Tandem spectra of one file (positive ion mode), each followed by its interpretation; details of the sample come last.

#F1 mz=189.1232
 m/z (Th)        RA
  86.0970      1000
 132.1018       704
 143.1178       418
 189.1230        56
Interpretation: C8H17N2O3+; most likely C8H16N2O3 as [M+H]+. No structure assigned. Likely class: Carboxylic acids and derivatives. Elutes at 289 s.
Peaks:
- 86.0970 C5H12N+
- 132.1018 C6H14NO2+
- 143.1178 C7H15N2O+
- 189.1230 C8H17N2O3+ precursor
Structure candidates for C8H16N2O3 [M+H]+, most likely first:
- Gly-Ile, CCC(C)C(NC(=O)CN)C(=O)O: 0.16
- Gly-Leu, CC(C)CC(NC(=O)CN)C(=O)O: 0.12
- none of these: 0.72

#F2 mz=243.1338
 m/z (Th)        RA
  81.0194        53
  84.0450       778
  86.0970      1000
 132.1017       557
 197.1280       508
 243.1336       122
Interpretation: Composition C11H19N2O4+; not identified further. Likely class: Carboxylic acids and derivatives. Elutes at 292 s.
Peaks:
- 81.0194 CH5O4+
- 84.0450 C4H6NO+
- 86.0970 C5H12N+
- 132.1017 C6H14NO2+
- 197.1280 C10H17N2O2+
- 243.1336 C11H19N2O4+ precursor

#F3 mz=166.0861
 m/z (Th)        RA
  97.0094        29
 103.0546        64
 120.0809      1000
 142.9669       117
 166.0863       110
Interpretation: Composition C9H12NO2+; not identified further. May be an in-source fragment. Elutes at 298 s.
Peaks:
- 103.0546 C8H7+
- 120.0809 C8H10N+
- 166.0863 C9H12NO2+ precursor

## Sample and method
Acquired on: Q Exactive
Method: iterative inclusion list acquisition
Material: sewage sludge
Data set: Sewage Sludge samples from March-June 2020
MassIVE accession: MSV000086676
